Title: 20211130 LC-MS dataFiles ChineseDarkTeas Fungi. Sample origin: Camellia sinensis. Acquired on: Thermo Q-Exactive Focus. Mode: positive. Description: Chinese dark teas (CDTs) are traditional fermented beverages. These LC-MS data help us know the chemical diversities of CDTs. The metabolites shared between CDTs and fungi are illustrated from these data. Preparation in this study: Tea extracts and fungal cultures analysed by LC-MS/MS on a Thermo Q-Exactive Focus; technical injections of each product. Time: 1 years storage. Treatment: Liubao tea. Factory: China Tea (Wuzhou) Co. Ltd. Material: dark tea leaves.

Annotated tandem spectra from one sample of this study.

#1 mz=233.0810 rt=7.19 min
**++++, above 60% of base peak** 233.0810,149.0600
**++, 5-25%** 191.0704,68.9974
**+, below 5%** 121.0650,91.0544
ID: Likely formula C13H12O4 ([M+H]+, ion C13H13O4+).
Assigned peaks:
233.0810 C13H13O4+ precursor
191.0704 C11H11O3+
149.0600 C9H9O2+
68.9974 C3HO2+

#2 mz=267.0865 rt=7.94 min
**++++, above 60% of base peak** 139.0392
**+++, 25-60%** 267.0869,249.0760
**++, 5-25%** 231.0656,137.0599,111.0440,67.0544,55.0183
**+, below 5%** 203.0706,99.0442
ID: The ion is C13H15O6+.
Assigned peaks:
267.0869 C13H15O6+ precursor
249.0760 C13H13O5+
231.0656 C13H11O4+
139.0392 C7H7O3+
137.0599 C8H9O2+
111.0440 C6H7O2+
67.0544 C5H7+
55.0183 C3H3O+

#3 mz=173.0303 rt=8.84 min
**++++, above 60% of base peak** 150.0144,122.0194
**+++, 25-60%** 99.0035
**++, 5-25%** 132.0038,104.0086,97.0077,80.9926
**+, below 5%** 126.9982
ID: Not annotated.

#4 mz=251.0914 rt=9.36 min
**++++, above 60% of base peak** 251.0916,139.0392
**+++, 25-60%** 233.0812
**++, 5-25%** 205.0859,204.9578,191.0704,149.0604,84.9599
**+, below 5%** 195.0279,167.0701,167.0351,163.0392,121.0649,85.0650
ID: The ion is C13H15O5+.
Assigned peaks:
251.0916 C13H15O5+ precursor
233.0812 C13H13O4+
205.0859 C12H13O3+
191.0704 C11H11O3+
167.0351 C8H7O4+
149.0604 C9H9O2+
139.0392 C7H7O3+
121.0649 C8H9O+

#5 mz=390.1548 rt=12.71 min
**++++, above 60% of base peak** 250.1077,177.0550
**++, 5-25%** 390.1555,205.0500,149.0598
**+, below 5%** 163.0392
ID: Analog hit: Puerins I-IV | CCN1C(=O)CCC1c1c(O)cc(O)c2c1OC(c1ccc(O)c(O)c1)C(O)C2 | [M+H]+ | delta -12.0000 | -C. So [M+H]+ of C20H23NO7. Treat the relationship as a lead only.
Assigned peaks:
390.1555 C20H24NO7+ precursor
250.1077 C13H16NO4+
205.0500 C11H9O4+
177.0550 C10H9O3+
163.0392 C9H7O3+
149.0598 C9H9O2+

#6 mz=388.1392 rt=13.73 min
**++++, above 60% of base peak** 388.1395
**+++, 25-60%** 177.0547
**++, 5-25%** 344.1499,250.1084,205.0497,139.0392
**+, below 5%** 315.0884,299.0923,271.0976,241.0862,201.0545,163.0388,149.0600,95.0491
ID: The ion is C20H22NO7+.
Assigned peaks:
388.1395 C20H22NO7+ precursor
344.1499 C19H22NO5+
299.0923 C17H15O5+
271.0976 C16H15O4+
250.1084 C13H16NO4+
241.0862 C15H13O3+
205.0497 C11H9O4+
201.0545 C12H9O3+
177.0547 C10H9O3+
163.0388 C9H7O3+
149.0600 C9H9O2+
139.0392 C7H7O3+
95.0491 C6H7O+

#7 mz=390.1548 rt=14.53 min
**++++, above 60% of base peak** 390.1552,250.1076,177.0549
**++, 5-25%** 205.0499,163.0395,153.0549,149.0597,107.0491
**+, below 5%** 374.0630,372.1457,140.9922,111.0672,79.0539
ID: Likely formula C20H23NO7 ([M+H]+, ion C20H24NO7+).
Assigned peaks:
390.1552 C20H24NO7+ precursor
372.1457 C20H22NO6+
250.1076 C13H16NO4+
205.0499 C11H9O4+
177.0549 C10H9O3+
163.0395 C9H7O3+
153.0549 C8H9O3+
149.0597 C9H9O2+
107.0491 C7H7O+

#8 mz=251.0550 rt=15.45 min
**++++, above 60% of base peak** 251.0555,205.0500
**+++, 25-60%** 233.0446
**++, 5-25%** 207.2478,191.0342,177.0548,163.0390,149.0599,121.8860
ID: Likely formula C12H10O6 ([M+H]+, ion C12H11O6+).
Assigned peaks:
251.0555 C12H11O6+ precursor
233.0446 C12H9O5+
205.0500 C11H9O4+
191.0342 C10H7O4+
177.0548 C10H9O3+
163.0390 C9H7O3+
149.0599 C9H9O2+

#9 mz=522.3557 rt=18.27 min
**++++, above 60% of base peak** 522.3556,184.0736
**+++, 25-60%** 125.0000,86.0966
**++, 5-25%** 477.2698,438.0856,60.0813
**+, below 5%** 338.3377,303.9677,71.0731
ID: The ion is C26H53NO7P+. Class: Glycerophospholipids.
Assigned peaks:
522.3556 C26H53NO7P+ precursor
184.0736 C5H15NO4P+
125.0000 C2H6O4P+
86.0966 C5H12N+
60.0813 C3H10N+

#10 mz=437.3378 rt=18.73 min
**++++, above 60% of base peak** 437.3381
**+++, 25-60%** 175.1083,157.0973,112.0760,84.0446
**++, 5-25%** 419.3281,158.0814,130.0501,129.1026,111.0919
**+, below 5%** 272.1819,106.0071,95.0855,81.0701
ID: Likely formula C25H44N2O4 ([M+H]+, ion C25H45N2O4+). Class: Carboxylic acids and derivatives.
Assigned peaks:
437.3381 C25H45N2O4+ precursor
419.3281 C25H43N2O3+
175.1083 C7H15N2O3+
158.0814 C7H12NO3+
157.0973 C7H13N2O2+
130.0501 C5H8NO3+
129.1026 C6H13N2O+
112.0760 C6H10NO+
111.0919 C6H11N2+
95.0855 C7H11+
84.0446 C4H6NO+
81.0701 C6H9+

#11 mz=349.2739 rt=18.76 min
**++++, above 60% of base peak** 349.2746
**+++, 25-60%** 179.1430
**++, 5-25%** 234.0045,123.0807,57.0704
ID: The ion is C22H37O3+.
Assigned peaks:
349.2746 C22H37O3+ precursor
179.1430 C12H19O+
123.0807 C8H11O+
57.0704 C4H9+
Candidates, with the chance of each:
12,15-Epoxy-13,14-dimethyleicosa-10,12,14-trienoic acid, CCCCCc1oc(C=CCCCCCCCCC(=O)O)c(C)c1C as [M+H]+, p=0.27
Amphidinin A, C=C(C)CC=CC1OC(C)(CC(=C)C(C)CC(O)CC(O)CO)CC1C as [M+H-H2O]+, p=0.03
something else, p=0.70

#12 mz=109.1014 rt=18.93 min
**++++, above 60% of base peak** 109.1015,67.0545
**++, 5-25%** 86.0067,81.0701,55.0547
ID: The ion is C8H13+.
Assigned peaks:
109.1015 C8H13+ precursor
81.0701 C6H9+
67.0545 C5H7+
55.0547 C4H7+

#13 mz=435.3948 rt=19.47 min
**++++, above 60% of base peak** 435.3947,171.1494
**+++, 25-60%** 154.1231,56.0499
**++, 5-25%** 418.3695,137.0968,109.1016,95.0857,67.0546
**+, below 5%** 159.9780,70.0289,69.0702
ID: The ion is C27H51N2O2+.
Assigned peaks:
435.3947 C27H51N2O2+ precursor
418.3695 C27H48NO2+
171.1494 C9H19N2O+
154.1231 C9H16NO+
137.0968 C9H13O+
109.1016 C8H13+
95.0857 C7H11+
70.0289 C3H4NO+
69.0702 C5H9+
67.0546 C5H7+
56.0499 C3H6N+

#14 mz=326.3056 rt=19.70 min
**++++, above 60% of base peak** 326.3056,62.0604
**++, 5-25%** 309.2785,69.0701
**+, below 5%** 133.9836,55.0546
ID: Fragments are those of a N-acylethanolamine. Mass fits NAE 18:1, C20H39NO2, as [M+H]+. Double-bond position and branching are not determined.
Assigned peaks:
326.3056 C20H40NO2+ precursor
309.2785 C20H37O2+
69.0701 C5H9+
62.0604 C2H8NO+
55.0546 C4H7+

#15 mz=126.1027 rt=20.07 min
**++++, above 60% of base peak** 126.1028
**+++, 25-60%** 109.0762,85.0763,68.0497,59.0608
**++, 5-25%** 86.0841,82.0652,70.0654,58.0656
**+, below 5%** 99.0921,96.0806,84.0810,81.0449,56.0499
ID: The ion is C6H12N3+.
Assigned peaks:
126.1028 C6H12N3+ precursor
109.0762 C6H9N2+
99.0921 C5H11N2+
85.0763 C4H9N2+
84.0810 C5H10N+
82.0652 C5H8N+
81.0449 C4H5N2+
70.0654 C4H8N+
68.0497 C4H6N+
59.0608 C2H7N2+
58.0656 C3H8N+
56.0499 C3H6N+
